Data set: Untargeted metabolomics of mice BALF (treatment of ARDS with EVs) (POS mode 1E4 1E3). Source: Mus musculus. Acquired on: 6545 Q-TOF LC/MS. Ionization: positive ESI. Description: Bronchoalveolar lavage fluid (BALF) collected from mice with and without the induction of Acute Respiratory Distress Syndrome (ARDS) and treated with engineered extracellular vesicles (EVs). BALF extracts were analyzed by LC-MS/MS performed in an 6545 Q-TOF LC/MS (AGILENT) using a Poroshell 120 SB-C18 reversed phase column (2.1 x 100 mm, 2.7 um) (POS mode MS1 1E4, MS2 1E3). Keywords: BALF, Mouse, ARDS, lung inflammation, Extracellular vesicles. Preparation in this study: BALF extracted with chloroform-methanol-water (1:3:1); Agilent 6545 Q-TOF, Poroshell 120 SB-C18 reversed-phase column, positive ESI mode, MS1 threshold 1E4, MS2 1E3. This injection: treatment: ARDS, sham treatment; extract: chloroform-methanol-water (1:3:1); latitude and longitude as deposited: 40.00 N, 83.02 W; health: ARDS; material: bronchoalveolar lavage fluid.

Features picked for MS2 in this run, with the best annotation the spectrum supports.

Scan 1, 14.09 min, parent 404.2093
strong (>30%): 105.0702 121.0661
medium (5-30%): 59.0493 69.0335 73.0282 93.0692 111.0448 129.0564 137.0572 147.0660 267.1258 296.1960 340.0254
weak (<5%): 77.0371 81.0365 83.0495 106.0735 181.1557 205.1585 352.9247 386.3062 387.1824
Ion C22H30NO6+, likely [M+NH4]+ of C22H26O6; structure open.
Peak formulas, by exact mass: 59.0493 C3H7O+; 69.0335 C4H5O+; 73.0282 C3H5O2+; 83.0495 C5H7O+; 93.0692 C7H9+; 105.0702 C8H9+; 111.0448 C6H7O2+; 121.0661 C8H9O+; 147.0660 C6H11O4+; 205.1585 C14H21O+; 387.1824 C22H27O6+ (loss of NH3)
Structure candidates for C22H26O6 [M+NH4]+, most likely first: Cc1ccc(C2OC3COC(c4ccc(C)cc4)OC3C(C(O)CO)O2)cc1 (0.28); Cc1ccc(C2OCC(C(O)C(O)C3COC(c4ccc(C)cc4)O3)O2)cc1 (0.09); Cc1ccccc1C1OC2COC(c3ccccc3C)OC2C(C(O)CO)O1 (0.04); Cc1ccc(C2OCC(C3OC(c4ccc(C)cc4)OC3C(O)CO)O2)cc1 (0.03); none of these (0.56)

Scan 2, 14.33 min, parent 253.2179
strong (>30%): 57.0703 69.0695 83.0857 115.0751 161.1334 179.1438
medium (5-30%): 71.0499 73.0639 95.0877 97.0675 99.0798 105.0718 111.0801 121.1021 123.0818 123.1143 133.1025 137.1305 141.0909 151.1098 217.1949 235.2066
The ion is C16H29O2+.
Peak formulas, by exact mass: 57.0703 C4H9+; 69.0695 C5H9+; 71.0499 C4H7O+; 83.0857 C6H11+; 99.0798 C6H11O+; 111.0801 C7H11O+; 115.0751 C6H11O2+; 121.1021 C9H13+; 123.0818 C8H11O+; 133.1025 C10H13+; 141.0909 C8H13O2+; 179.1438 C12H19O+ (loss of C4H10O); 217.1949 C16H25+ (loss of 2 H2O); 235.2066 C16H27O+ (loss of H2O)

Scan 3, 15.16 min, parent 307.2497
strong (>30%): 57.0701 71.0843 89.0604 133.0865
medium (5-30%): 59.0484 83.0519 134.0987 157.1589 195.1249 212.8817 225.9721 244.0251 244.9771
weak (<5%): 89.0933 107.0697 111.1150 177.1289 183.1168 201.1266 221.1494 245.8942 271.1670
The ion is C16H35O5+. This ion alone may not settle the call.
Peak formulas, by exact mass: 57.0701 C4H9+; 59.0484 C3H7O+; 89.0604 C4H9O2+; 107.0697 C4H11O3+; 133.0865 C6H13O3+; 157.1589 C10H21O+

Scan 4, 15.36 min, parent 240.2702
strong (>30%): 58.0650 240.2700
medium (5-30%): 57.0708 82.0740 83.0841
The ion is C16H34N+.
Peak formulas, by exact mass: 57.0708 C4H9+; 58.0650 C3H8N+; 240.2700 C16H34N+ (precursor)

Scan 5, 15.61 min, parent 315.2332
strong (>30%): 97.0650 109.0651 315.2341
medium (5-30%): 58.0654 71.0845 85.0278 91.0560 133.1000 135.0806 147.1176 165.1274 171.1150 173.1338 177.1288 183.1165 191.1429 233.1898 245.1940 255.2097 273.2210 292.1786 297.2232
The ion is C21H31O2+. Class: Steroids and steroid derivatives.
Peak formulas, by exact mass: 85.0278 C4H5O2+; 97.0650 C6H9O+; 109.0651 C7H9O+; 135.0806 C9H11O+; 147.1176 C11H15+; 165.1274 C11H17O+; 173.1338 C13H17+; 177.1288 C12H17O+; 183.1165 C14H15+; 191.1429 C13H19O+; 233.1898 C16H25O+ (loss of C5H6O); 273.2210 C19H29O+ (loss of C2H2O); 297.2232 C21H29O+ (loss of H2O); 315.2341 C21H31O2+ (precursor)
Structure candidates for C21H30O2 [M+H]+, most likely first: progesterone, CC(=O)C1CCC2C3CCC4=CC(=O)CCC4(C)C3CCC12C (0.07); Vinyltestosterone, C=CC1(O)CCC2C3CCC4=CC(=O)CCC4(C)C3CCC21C (0.04); C=COC1CCC2C3CCC4=CC(=O)CCC4(C)C3CCC12C (0.03); none of these (0.86)

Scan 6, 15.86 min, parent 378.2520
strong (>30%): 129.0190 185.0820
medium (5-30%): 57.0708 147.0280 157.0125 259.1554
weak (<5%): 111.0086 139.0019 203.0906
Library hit: Tributyl citrate; C18H32O7; [M+NH4]+; CCCCOC(=O)CC(O)(CC(=O)OCCCC)C(=O)OCCCC. Isomers are not excluded. Belongs to Carboxylic acids and derivatives.
Peak formulas, by exact mass: 57.0708 C4H9+; 111.0086 C5H3O3+; 129.0190 C5H5O4+; 185.0820 C9H13O4+; 259.1554 C13H23O5+

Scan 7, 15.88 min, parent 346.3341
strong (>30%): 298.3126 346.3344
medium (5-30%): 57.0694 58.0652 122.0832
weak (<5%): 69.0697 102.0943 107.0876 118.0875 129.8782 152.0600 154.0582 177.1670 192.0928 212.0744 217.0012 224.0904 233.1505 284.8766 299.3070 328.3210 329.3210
The ion is C20H44NO3+.
Peak formulas, by exact mass: 57.0694 C4H9+; 58.0652 C3H8N+; 69.0697 C5H9+; 118.0875 C5H12NO2+; 298.3126 C19H40NO+ (loss of CH4O2); 328.3210 C20H42NO2+ (loss of H2O); 346.3344 C20H44NO3+ (precursor)
Structure candidates for C20H40O3 [M+NH4]+, most likely first: Glycol stearate, CCCCCCCCCCCCCCCCCC(=O)OCCO (0.12); none of these (0.88)

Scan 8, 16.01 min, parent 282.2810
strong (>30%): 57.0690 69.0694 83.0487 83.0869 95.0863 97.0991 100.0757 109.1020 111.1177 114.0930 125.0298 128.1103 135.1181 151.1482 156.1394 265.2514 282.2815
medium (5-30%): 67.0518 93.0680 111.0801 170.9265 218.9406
The ion is C18H36NO+.
Peak formulas, by exact mass: 69.0694 C5H9+; 83.0487 C5H7O+; 95.0863 C7H11+; 100.0757 C5H10NO+; 109.1020 C8H13+; 111.0801 C7H11O+; 111.1177 C8H15+; 135.1181 C10H15+; 151.1482 C11H19+; 156.1394 C9H18NO+; 282.2815 C18H36NO+ (precursor)

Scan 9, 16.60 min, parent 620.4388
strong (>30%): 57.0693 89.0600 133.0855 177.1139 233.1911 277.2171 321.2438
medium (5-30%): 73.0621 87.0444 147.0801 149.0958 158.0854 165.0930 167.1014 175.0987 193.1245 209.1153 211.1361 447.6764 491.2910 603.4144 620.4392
Ion C32H62NO10+, likely [M+NH4]+ of C32H58O10; structure open.
Peak formulas, by exact mass: 57.0693 C4H9+; 87.0444 C4H7O2+; 89.0600 C4H9O2+; 133.0855 C6H13O3+; 147.0801 C10H11O+; 149.0958 C10H13O+; 211.1361 C15H17N+•; 233.1911 C16H25O+; 277.2171 C18H29O2+; 321.2438 C20H33O3+; 603.4144 C32H59O10+ (loss of NH3); 620.4392 C32H62NO10+ (precursor)
Structure candidates for C32H58O10 [M+NH4]+, most likely first: Igepal CA, CC(C)(C)CC(C)(C)c1ccc(OCCOCCOCCOCCOCCOCCOCCOCCOCCO)cc1 (0.48); CCCCCCCCc1ccc(OCCOCCOCCOCCOCCOCCOCCOCCOCCO)cc1 (0.10); none of these (0.42)

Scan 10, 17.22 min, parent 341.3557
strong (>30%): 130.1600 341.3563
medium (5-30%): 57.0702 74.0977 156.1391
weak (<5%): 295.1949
Ion C21H45N2O+, likely [M+H]+ of C21H44N2O; structure open. Class: Organic carbonic acids and derivatives.
Peak formulas, by exact mass: 57.0702 C4H9+; 130.1600 C8H20N+; 156.1391 C9H18NO+; 341.3563 C21H45N2O+ (precursor)
Structure candidates for C21H44N2O [M+H]+, most likely first: 1,1-dibutyl-3-dodecylurea, CCCCCCCCCCCCNC(=O)N(CCCC)CCCC (0.48); none of these (0.52)

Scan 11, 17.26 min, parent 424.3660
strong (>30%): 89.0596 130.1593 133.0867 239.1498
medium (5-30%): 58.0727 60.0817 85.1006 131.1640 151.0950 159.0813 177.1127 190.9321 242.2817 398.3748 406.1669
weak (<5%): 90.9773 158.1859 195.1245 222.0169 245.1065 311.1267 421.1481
The ion is C22H50NO6+. Class: Organooxygen compounds.
Peak formulas, by exact mass: 85.1006 C6H13+; 239.1498 C10H23O6+

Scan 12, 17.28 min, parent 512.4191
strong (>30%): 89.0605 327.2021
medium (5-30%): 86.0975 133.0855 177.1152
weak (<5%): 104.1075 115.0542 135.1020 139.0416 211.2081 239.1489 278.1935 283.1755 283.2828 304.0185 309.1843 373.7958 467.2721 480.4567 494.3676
Ion C26H58NO8+, likely [M+NH4]+ of C26H54O8; structure open. Class: Organooxygen compounds.
Peak formulas, by exact mass: 89.0605 C4H9O2+; 133.0855 C6H13O3+; 327.2021 C14H31O8+
Structure candidates for C26H54O8 [M+NH4]+, most likely first: Dodecylheptaglycol, CCCCCCCCCCCCOCCOCCOCCOCCOCCOCCOCCO (0.30); CCCCCCCCCCC(C)OCCOCCOCCOCCOCCOCCOCCO (in silico) (0.05); none of these (0.65)

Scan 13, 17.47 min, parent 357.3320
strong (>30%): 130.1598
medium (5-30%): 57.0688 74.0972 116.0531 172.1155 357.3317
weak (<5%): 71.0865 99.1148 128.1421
Ion C21H45N2S+, likely [M+H]+ of C21H44N2S; structure open. Class: Thioureas.
Peak formulas, by exact mass: 74.0972 C4H12N+; 116.0531 C5H10NS+; 130.1598 C8H20N+; 172.1155 C9H18NS+; 357.3317 C21H45N2S+ (precursor)
Structure candidates for C21H44N2S [M+H]+, most likely first: CCCCCCCCCCCCNC(=S)N(CCCC)CCCC (in silico) (0.22); none of these (0.78)

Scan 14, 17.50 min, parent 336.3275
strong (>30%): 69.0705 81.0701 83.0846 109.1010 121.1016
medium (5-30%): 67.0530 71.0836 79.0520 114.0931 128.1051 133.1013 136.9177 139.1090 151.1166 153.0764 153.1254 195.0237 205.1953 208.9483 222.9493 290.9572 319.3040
The ion is C22H42NO+.
Peak formulas, by exact mass: 69.0705 C5H9+; 81.0701 C6H9+; 109.1010 C8H13+; 121.1016 C9H13+; 133.1013 C10H13+; 205.1953 C15H25+

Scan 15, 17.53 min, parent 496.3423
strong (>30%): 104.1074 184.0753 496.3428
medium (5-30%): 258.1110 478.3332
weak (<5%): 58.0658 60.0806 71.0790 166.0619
LPC 16:0, C24H50NO7P, [M+H]+; lysophosphatidylcholine by its class-specific fragments.
Peak formulas, by exact mass: 104.1074 C5H14NO+; 184.0753 C12H10NO+; 258.1110 C8H21NO6P+; 478.3332 C24H49NO6P+ (loss of H2O); 496.3428 C24H51NO7P+ (precursor)

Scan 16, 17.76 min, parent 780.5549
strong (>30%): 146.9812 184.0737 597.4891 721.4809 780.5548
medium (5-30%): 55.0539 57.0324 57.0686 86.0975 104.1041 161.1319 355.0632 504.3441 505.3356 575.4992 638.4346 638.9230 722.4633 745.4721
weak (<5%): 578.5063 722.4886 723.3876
The ion is C42H80NNaO8P+. Class: Glycerophospholipids.
Peak formulas, by exact mass: 55.0539 C4H7+; 86.0975 C5H12N+; 721.4809 C39H71NaO8P+ (loss of C3H9N); 780.5548 C42H80NNaO8P+ (precursor)

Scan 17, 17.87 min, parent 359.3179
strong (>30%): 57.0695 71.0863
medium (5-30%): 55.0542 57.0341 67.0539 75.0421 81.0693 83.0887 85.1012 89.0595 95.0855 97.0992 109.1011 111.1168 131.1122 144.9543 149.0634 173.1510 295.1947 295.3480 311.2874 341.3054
C21H42O4, [M+H]+: MG 18:0 or an isomer (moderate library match). The spectrum gives chain length, not branching or attachment site. Class: monoacylglycerol.
Peak formulas, by exact mass: 55.0542 C4H7+; 57.0341 C3H5O+; 57.0695 C4H9+; 67.0539 C5H7+; 71.0863 C5H11+; 81.0693 C6H9+; 85.1012 C6H13+; 95.0855 C7H11+; 109.1011 C8H13+; 111.1168 C8H15+; 341.3054 C21H41O3+ (loss of H2O)
